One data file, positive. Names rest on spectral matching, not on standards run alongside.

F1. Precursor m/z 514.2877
70.067 / 10
72.082 / 4 <C4H10N+>
86.097 / 4
159.077 / 14 <C6H11N2O3+>
183.150 / 5 <C10H19N2O+>
187.072 / 15 <C7H11N2O4+>
229.156 / 100 <C11H21N2O3+>
230.159 / 14
Interpretation: The ion is C23H40N5O8+. Estimated probability 0.99. RT 2.8 min.

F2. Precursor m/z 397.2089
70.067 / 65
84.045 / 8 <C4H6NO+>
84.081 / 9 <C5H10N+>
86.096 / 12 <C5H12N+>
110.072 / 17 <C5H8N3+>
116.071 / 14 <C5H10NO2+>
120.081 / 13 <C8H10N+>
127.087 / 10 <C6H11N2O+>
129.104 / 15 <C6H13N2O+>
136.076 / 18 <C8H10NO+>
139.086 / 10
141.067 / 11 <C6H9N2O2+>
143.119 / 12 <C7H15N2O+>
155.083 / 13 <C7H11N2O2+>
169.062 / 10 <C7H9N2O3+>
183.077 / 10 <C8H11N2O3+>
183.151 / 33 <C10H19N2O+>
213.124 / 11 <C10H17N2O3+>
229.156 / 100 <C11H21N2O3+>
230.158 / 11
266.115 / 15 <C12H16N3O4+>
269.107 / 7
Interpretation: Likely formula C18H28N4O6 ([M+H]+, ion C18H29N4O6+). Class: Polypeptides. Estimated probability 0.90. RT 2.6 min.
Structure candidates for C18H28N4O6 [M+H]+, most likely first: CCC(C)C(NC(=O)C1CCCN1C(=O)CNC(=O)C1CCC(=O)N1)C(=O)O (in silico) 0.11 | CC(C)CC(NC(=O)C1CCCN1C(=O)CNC(=O)C1CCC(=O)N1)C(=O)O (in silico) 0.04 | other 0.85

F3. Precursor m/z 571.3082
70.067 / 9 <C4H8N+>
86.098 / 7 <C5H12N+>
116.071 / 11 <C5H10NO2+>
127.087 / 5 <C6H11N2O+>
129.103 / 5 <C6H13N2O+>
133.062 / 5 <C4H9N2O3+>
155.083 / 5 <C7H11N2O2+>
171.078 / 5 <C7H11N2O3+>
185.166 / 8 <C10H21N2O+>
197.129 / 7 <C10H17N2O2+>
213.088 / 12 <C9H13N2O4+>
213.125 / 12 <C10H17N2O3+>
213.161 / 6 <C11H21N2O2+>
215.140 / 46 <C10H19N2O3+>
216.143 / 5
229.156 / 5 <C11H21N2O3+>
230.115 / 100 <C9H16N3O4+>
231.117 / 13
243.135 / 25 <C11H19N2O4+>
244.135 / 5 <C15H18NO2+>
328.225 / 4
329.182 / 6 <C13H29O9+>
Interpretation: Likely formula C25H42N6O9 ([M+H]+, ion C25H43N6O9+). Class: Polypeptides. Estimated probability 0.95. RT 2.4 min.
Structure candidates for C25H42N6O9 [M+H]+, most likely first: CCC(C)C(NC(=O)C(N)CCC(=O)O)C(=O)NC(C(=O)N1CCCC1C(=O)NC(CC(N)=O)C(=O)O)C(C)C 0.49 | other 0.51

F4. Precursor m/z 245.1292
84.045 / 14 <C4H6NO+>
86.098 / 13
118.066 / 7 <C8H8N+>
130.066 / 22 <C9H8N+>
131.073 / 17 <C9H9N+•>
132.082 / 11 <C9H10N+>
143.073 / 11 <C10H9N+•>
144.081 / 15 <C10H10N+>
146.061 / 13 <C9H8NO+>
156.083 / 14
157.090 / 51 <C11H11N+•>
158.095 / 13
167.074 / 59 <C12H9N+•>
168.081 / 49 <C12H10N+>
169.087 / 10
170.098 / 35 <C12H12N+>
171.105 / 69 <C12H13N+•>
172.113 / 100 <C12H14N+>
173.117 / 11
182.097 / 100 <C13H12N+>
183.104 / 13
228.103 / 14 <C14H14NO2+>
Interpretation: The ion is C14H17N2O2+. Estimated probability 1.00. RT 2.5 min.

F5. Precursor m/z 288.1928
70.067 / 15 <C4H8N+>
72.082 / 22 <C4H10N+>
86.097 / 100 <C5H12N+>
87.100 / 5
116.071 / 62 <C5H10NO2+>
118.087 / 8 <C5H12NO2+>
129.103 / 73 <C6H13N2O+>
130.106 / 5
132.104 / 4
143.119 / 56 <C7H15N2O+>
144.121 / 4
157.099 / 4
175.109 / 7 <C7H15N2O3+>
Interpretation: Likely formula C13H25N3O4 ([M+H]+, ion C13H26N3O4+). Class: Polypeptides. Estimated probability 0.92. RT 2.2 min.
Structure candidates for C13H25N3O4 [M+H]+, most likely first: Leu-Gly-Val, CC(C)CC(N)C(=O)NCC(=O)NC(C(=O)O)C(C)C 0.27 | Ile-Gly-Val, CCC(C)C(N)C(=O)NCC(=O)NC(C(=O)O)C(C)C 0.17 | other 0.56

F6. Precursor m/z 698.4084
143.119 / 6 <C7H15N2O+>
171.114 / 9 <C8H15N2O2+>
183.150 / 33 <C10H19N2O+>
199.109 / 8 <C9H15N2O3+>
211.145 / 45 <C11H19N2O2+>
212.148 / 7
215.140 / 7 <C10H19N2O3+>
217.120 / 61 <C9H17N2O4+>
218.123 / 7
268.167 / 23 <C13H22N3O3+>
294.182 / 18 <C15H24N3O3+>
312.193 / 100 <C15H26N3O4+>
313.196 / 19
318.167 / 44 <C13H24N3O6+>
319.170 / 7
381.250 / 7
383.230 / 15
482.298 / 27
483.301 / 8
510.293 / 7
528.304 / 56
529.307 / 18
Interpretation: Likely formula C32H55N7O10 ([M+H]+, ion C32H56N7O10+). Class: Polypeptides. Estimated probability 0.99. RT 2.6 min.

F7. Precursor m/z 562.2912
70.067 / 7
104.054 / 14 <C4H10NS+>
130.087 / 7 <C6H12NO2+>
157.098 / 3
171.077 / 4 <C7H11N2O3+>
175.109 / 13 <C7H15N2O3+>
183.150 / 3
185.093 / 23 <C8H13N2O3+>
203.104 / 15 <C8H15N2O4+>
225.114 / 4
229.156 / 100 <C11H21N2O3+>
230.159 / 15
316.133 / 4
359.193 / 5
360.196 / 9 <C16H30N3O4S+>
Interpretation: Likely formula C24H43N5O8S ([M+H]+, ion C24H44N5O8S+). Estimated probability 0.90. RT 2.8 min.

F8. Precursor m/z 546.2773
86.098 / 71 <C5H12N+>
102.056 / 9 <C4H8NO2+>
116.072 / 9 <C5H10NO2+>
129.103 / 10 <C6H13N2O+>
141.068 / 16 <C6H9N2O2+>
148.061 / 27 <C5H10NO4+>
155.082 / 10 <C7H11N2O2+>
159.077 / 43 <C6H11N2O3+>
171.078 / 18 <C7H11N2O3+>
185.166 / 33 <C10H21N2O+>
187.072 / 100 <C7H11N2O4+>
188.076 / 9
203.104 / 21 <C8H15N2O4+>
213.162 / 14 <C11H21N2O2+>
244.131 / 15 <C10H18N3O4+>
247.130 / 48 <C10H19N2O5+>
272.161 / 21 <C12H22N3O4+>
300.156 / 71 <C13H22N3O5+>
301.160 / 15
371.230 / 8
373.174 / 22 <C15H25N4O7+>
399.224 / 9 <C17H35O10+>
Interpretation: Likely formula C23H39N5O10 ([M+H]+, ion C23H40N5O10+). Estimated probability 0.97. RT 1.7 min.

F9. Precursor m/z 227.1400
68.051 / 15 <C4H6N+>
70.067 / 31
72.045 / 13 <C3H6NO+>
86.061 / 93 <C4H8NO+>
86.097 / 25 <C5H12N+>
114.055 / 39 <C5H8NO2+>
114.092 / 31 <C6H12NO+>
124.112 / 6 <C8H14N+>
125.070 / 15
126.053 / 7
136.113 / 37 <C9H14N+>
137.112 / 7
143.078 / 22
153.102 / 6
153.139 / 28 <C9H17N2+>
154.124 / 9 <C9H16NO+>
158.032 / 6
158.099 / 21
170.070 / 60 <C7H10N2O3+•>
181.098 / 7
199.145 / 32 <C10H19N2O2+>
227.140 / 100 <precursor>
Interpretation: [M+H]+ of C11H18N2O3. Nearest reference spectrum cyclo(L-Leu-L-4-Hyp), C(C)(C)CC1NC(=O)C2CC(O)CN2C1=O; the fit is partial, so an isomer is as likely. Belongs to Carboxylic acids and derivatives. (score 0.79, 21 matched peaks). RT 1.8 min.

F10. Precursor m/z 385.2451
70.067 / 35
84.082 / 8 <C5H10N+>
86.097 / 18 <C5H12N+>
110.072 / 13 <C5H8N3+>
116.072 / 12 <C5H10NO2+>
120.081 / 18 <C8H10N+>
127.087 / 90 <C6H11N2O+>
128.090 / 8
129.103 / 18 <C6H13N2O+>
136.076 / 5 <C8H10NO+>
143.119 / 7 <C7H15N2O+>
155.082 / 100 <C7H11N2O2+>
156.085 / 11
169.135 / 10 <C9H17N2O+>
183.150 / 4 <C10H19N2O+>
215.140 / 66 <C10H19N2O3+>
216.143 / 9
222.125 / 5 <C11H16N3O2+>
226.159 / 5
254.149 / 4
268.167 / 4 <C13H22N3O3+>
272.163 / 17
Interpretation: Likely formula C18H32N4O5 ([M+H]+, ion C18H33N4O5+). Class: Polypeptides. Estimated probability 0.96. RT 2.6 min.
Structure candidates for C18H32N4O5 [M+H]+, most likely first: CC(C)CC(N)C(=O)NCC(=O)N1CCCC1C(=O)NC(C(=O)O)C(C)C (in silico) 0.09 | CCC(C)C(N)C(=O)NCC(=O)N1CCCC1C(=O)NC(C(=O)O)C(C)C (in silico) 0.06 | other 0.85

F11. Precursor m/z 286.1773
70.066 / 21 <C4H8N+>
72.082 / 4
86.097 / 95 <C5H12N+>
87.101 / 4
116.071 / 100 <C5H10NO2+>
117.075 / 5
129.104 / 8 <C6H13N2O+>
143.119 / 93 <C7H15N2O+>
144.122 / 8
Interpretation: Likely formula C13H23N3O4 ([M+H]+, ion C13H24N3O4+). Class: Carboxylic acids and derivatives. Estimated probability 0.98. RT 1.9 min.
Structure candidates for C13H23N3O4 [M+H]+, most likely first: Gly-Ile-Pro, CCC(C)C(NC(=O)CN)C(=O)N1CCCC1C(=O)O 0.50 | Gly-Leu-Pro, CC(C)CC(NC(=O)CN)C(=O)N1CCCC1C(=O)O 0.07 | other 0.43

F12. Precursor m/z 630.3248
70.067 / 3
120.082 / 3
129.103 / 6 <C6H13N2O+>
130.051 / 3
147.077 / 17 <C5H11N2O3+>
173.129 / 4 <C8H17N2O2+>
227.108 / 7 <C15H15O2+>
229.156 / 10 <C11H21N2O3+>
240.135 / 9 <C11H18N3O3+>
244.095 / 4
244.130 / 100 <C10H18N3O4+>
245.133 / 16
255.110 / 7
272.137 / 8
329.184 / 7 <C14H25N4O5+>
369.193 / 8
387.204 / 8
391.199 / 10
484.257 / 4 <C25H34N5O5+>
518.240 / 8 <C23H32N7O7+>
614.298 / 8 <C29H40N7O8+>
630.325 / 30 <precursor>
Interpretation: Likely formula C30H43N7O8 ([M+H]+, ion C30H44N7O8+). Class: Polypeptides. Estimated probability 0.95. RT 2.5 min.
Structure candidates for C30H43N7O8 [M+H]+, most likely first: NCCCCC(NC(=O)C1CCC(=O)N1)C(=O)NC(Cc1ccccc1)C(=O)N1CCCC1C(=O)NC(CCC(N)=O)C(=O)O (in silico) 0.23 | other 0.77

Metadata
Organism or sample type: Bacteroides vulgatus
Acquired on: impact HD
Setting: anaerobic
Treatment: reference chemical compound mix
Strain: ATCC 8482
Time: 48 h
Extract: methanol-water (1:1)
Material: bacterial culture
Medium: diluted BHI
Title: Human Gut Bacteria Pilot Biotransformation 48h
